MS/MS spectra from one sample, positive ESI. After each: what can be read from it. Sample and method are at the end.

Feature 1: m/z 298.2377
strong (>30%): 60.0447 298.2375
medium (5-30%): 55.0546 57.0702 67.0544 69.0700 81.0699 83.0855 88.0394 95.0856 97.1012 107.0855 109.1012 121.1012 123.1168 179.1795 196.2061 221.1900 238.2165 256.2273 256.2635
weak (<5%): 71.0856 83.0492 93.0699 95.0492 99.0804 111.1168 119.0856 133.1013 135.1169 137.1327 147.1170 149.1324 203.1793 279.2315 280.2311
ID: Peaks explained: 196.2061 C13H26N+, 95.0856 C7H11+, 60.0447 C2H6NO+. Composition C17H32NO3+; not identified further. RT = 6.7 min

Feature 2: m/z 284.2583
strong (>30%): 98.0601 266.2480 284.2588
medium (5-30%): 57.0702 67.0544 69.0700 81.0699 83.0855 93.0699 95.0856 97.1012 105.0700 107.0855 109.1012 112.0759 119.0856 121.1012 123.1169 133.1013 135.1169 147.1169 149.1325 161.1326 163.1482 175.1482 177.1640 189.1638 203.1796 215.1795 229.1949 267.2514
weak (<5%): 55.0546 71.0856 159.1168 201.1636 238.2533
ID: Fragments: 266.2480 C17H32NO+, 98.0601 C5H8NO+, 95.0856 C7H11+. C17H34NO2+; most likely C17H33NO2 as [M+H]+. No structure assigned. RT = 6.7 min

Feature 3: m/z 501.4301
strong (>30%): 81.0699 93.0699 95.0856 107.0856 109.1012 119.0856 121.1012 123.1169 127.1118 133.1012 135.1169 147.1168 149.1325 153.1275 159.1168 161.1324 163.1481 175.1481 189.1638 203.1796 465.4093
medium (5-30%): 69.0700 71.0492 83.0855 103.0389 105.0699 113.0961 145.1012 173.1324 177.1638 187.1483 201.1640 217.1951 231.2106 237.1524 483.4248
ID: Main product ions: 109.1012 C8H13+, 107.0856 C8H11+, 95.0856 C7H11+, 81.0699 C6H9+. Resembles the [M+H]+ spectrum of Uvaol (CC1CCC2(CO)CCC3(C)C(=CCC4C5(C)CCC(O)C(C)(C)C5CCC43C)C2C1C, m/z 443.3884); the precursor differs by +C3H6O. Likely C33H56O3, observed as [M+H]+. The formula is firmer than the structure. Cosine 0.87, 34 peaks. RT = 6.7 min

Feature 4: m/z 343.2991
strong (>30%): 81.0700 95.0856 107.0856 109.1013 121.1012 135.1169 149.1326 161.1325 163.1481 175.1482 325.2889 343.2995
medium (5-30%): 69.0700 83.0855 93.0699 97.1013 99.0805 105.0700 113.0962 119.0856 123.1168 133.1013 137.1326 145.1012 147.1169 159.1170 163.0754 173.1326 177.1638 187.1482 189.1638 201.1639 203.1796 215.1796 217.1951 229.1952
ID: Main product ions: 109.1013 C8H13+, 95.0856 C7H11+. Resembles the [M+H-H2O]+ spectrum of 24(S)-hydroxycholesterol (CC(C)C(O)CCC(C)C1CCC2C3CC=C4CC(O)CCC4(C)C3CCC12C, m/z 385.3465); the precursor differs by -C3H6. That gives C24H39O+. RT = 6.8 min

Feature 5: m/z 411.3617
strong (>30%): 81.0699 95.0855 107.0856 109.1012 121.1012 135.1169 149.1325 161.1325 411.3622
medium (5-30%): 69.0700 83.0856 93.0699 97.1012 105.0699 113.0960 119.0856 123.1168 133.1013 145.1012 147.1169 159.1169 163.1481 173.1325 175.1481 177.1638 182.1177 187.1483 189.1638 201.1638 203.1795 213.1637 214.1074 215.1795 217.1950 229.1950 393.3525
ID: Main product ions: 149.1325 C11H17+, 109.1012 C8H13+, 95.0855 C7H11+, 81.0699 C6H9+. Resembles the [M+H-H2O]+ spectrum of 24(S)-hydroxycholesterol (CC(C)C(O)CCC(C)C1CCC2C3CC=C4CC(O)CCC4(C)C3CCC12C, m/z 385.3465); the precursor differs by +C2H2. Ion formula C29H47O+. Probably C2H2 more (two carbons and a double bond); the site is not known. RT = 6.8 min

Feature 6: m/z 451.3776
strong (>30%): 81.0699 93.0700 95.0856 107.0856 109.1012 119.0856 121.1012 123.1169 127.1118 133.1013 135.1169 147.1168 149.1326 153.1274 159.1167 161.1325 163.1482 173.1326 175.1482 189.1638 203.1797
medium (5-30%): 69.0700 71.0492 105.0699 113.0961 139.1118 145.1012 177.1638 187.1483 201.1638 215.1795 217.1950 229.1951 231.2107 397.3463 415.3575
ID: Main product ions: 149.1326 C11H17+, 109.1012 C8H13+, 95.0856 C7H11+. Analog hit: Panaxatriol | CC1(C)CCCC(C)(C2CCC3(C)C2C(O)CC2C4(C)CCC(O)C(C)(C)C4C(O)CC23C)O1 | [M+H]+ | delta -26.0157 | -C2H2. Likely C28H50O4, observed as [M+H]+. Probably C2H2 fewer; the site is not known. The scaffold is a hypothesis. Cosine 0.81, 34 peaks. RT = 6.8 min

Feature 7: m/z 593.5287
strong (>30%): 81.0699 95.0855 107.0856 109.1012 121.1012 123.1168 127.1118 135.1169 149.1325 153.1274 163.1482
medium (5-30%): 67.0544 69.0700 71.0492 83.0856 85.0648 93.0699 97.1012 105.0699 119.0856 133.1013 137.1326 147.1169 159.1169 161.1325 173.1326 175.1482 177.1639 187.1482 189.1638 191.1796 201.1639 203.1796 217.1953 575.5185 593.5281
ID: Main product ions: 109.1012 C8H13+, 95.0855 C7H11+, 81.0699 C6H9+. Tentative composition C41H69O2+. RT = 6.9 min

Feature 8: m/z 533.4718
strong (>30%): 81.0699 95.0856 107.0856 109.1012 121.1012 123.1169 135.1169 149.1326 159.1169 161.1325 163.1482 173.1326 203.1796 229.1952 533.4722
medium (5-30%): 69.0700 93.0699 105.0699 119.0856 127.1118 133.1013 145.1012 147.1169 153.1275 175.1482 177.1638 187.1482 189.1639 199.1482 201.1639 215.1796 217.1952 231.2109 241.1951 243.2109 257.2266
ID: Fragment formulas: 109.1012 C8H13+, 95.0856 C7H11+. Precursor ion composition C38H61O+; no structure assigned. RT = 6.9 min

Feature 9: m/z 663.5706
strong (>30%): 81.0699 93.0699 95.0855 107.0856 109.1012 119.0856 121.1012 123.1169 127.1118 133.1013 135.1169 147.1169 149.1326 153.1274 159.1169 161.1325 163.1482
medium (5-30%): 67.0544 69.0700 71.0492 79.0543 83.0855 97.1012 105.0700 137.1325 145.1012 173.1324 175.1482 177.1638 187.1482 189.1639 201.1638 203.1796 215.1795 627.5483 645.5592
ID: Fragment formulas: 95.0855 C7H11+, 81.0699 C6H9+. Tentative composition C45H75O3+. RT = 6.9 min

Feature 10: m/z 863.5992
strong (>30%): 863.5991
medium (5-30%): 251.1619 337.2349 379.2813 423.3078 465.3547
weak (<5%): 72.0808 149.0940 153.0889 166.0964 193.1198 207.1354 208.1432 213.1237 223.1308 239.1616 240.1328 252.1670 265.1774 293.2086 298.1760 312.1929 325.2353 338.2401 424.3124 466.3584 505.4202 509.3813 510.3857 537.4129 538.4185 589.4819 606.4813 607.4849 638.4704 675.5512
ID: Unassigned. RT = 6.9 min

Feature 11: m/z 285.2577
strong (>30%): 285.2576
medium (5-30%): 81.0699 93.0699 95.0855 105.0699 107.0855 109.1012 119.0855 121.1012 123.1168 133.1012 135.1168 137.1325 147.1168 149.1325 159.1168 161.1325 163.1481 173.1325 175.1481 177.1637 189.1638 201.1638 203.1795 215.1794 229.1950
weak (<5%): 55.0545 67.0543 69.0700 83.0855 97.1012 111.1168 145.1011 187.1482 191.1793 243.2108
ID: Peaks explained: 175.1481 C13H19+, 109.1012 C8H13+, 95.0855 C7H11+. Composition C21H33+; not identified further. Class: Steroids and steroid derivatives. RT = 6.9 min

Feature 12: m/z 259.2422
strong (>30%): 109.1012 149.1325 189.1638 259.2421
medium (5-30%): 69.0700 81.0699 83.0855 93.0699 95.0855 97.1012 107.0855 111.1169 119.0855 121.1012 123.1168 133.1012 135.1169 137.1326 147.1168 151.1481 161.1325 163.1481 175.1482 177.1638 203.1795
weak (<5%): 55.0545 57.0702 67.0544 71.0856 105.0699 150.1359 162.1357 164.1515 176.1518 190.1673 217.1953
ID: Fragments: 189.1638 C14H21+, 163.1481 C12H19+, 149.1325 C11H17+, 109.1012 C8H13+. Composition C19H31+; not identified further. RT = 6.9 min

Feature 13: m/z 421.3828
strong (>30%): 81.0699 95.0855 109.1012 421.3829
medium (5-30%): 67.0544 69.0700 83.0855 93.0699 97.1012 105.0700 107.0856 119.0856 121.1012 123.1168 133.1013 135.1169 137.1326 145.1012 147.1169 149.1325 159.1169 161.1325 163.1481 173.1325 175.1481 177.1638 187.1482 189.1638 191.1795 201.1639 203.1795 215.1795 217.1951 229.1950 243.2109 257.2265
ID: Peaks explained: 95.0855 C7H11+, 81.0699 C6H9+. Composition C31H49+; not identified further. RT = 6.9 min

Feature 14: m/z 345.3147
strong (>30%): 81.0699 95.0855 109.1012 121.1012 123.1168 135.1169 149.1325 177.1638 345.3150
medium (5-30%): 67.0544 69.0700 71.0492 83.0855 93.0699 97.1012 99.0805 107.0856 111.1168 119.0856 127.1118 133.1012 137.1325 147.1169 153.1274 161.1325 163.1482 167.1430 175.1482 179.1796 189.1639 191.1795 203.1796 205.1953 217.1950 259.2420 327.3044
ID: Fragments: 109.1012 C8H13+, 95.0855 C7H11+. Composition C24H41O+; not identified further. RT = 6.9 min

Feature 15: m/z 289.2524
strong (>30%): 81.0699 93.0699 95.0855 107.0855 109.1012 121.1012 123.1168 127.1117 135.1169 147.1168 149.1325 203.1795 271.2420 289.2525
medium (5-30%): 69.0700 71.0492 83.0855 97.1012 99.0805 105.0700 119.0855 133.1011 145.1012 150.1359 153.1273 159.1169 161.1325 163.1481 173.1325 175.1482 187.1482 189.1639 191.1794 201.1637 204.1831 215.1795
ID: Assigned ions: 203.1795 C15H23+, 149.1325 C11H17+, 109.1012 C8H13+. Composition C20H33O+; not identified further. RT = 6.9 min

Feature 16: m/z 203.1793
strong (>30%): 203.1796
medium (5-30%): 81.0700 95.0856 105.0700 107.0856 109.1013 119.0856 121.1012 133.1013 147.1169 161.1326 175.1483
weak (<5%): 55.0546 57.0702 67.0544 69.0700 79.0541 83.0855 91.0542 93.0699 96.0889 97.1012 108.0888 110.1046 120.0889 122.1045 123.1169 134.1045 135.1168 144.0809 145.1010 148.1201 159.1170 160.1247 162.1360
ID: Assigned ions: 161.1326 C12H17+, 119.0856 C9H11+, 109.1013 C8H13+, 95.0856 C7H11+. Composition C15H23+; not identified further. May be an in-source fragment of scan 12. RT = 7.0 min

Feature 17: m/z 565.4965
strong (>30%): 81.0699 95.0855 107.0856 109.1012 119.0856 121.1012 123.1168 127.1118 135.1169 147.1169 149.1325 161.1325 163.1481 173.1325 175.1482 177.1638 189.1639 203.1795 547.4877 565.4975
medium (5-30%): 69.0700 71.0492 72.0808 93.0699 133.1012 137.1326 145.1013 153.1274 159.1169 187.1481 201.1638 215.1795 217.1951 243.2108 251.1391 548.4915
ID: Assigned ions: 109.1012 C8H13+, 95.0855 C7H11+. The ion is best explained as C39H65O2+. RT = 7.0 min

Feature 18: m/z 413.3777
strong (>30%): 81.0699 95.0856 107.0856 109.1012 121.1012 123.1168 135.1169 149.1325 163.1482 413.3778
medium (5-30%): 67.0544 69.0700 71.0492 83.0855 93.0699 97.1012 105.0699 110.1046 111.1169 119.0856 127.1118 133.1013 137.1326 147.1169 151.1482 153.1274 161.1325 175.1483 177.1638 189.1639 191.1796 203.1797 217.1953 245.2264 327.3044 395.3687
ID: Main product ions: 163.1482 C12H19+, 149.1325 C11H17+, 109.1012 C8H13+, 107.0856 C8H11+, 95.0856 C7H11+, 81.0699 C6H9+. Composition C29H49O+; not identified further. Class: Steroids and steroid derivatives. RT = 7.0 min

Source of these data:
Species: Alternaria
Instrument: Q Exactive
Study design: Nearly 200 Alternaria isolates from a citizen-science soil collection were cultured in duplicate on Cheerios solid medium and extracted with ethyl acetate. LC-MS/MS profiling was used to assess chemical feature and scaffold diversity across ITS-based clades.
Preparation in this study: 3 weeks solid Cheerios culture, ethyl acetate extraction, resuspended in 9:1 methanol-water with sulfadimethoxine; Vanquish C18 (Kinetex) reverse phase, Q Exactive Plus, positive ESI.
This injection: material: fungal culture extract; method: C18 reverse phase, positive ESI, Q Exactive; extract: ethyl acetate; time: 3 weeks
Project: Chemical and Genetic Fungal Diversity
Repository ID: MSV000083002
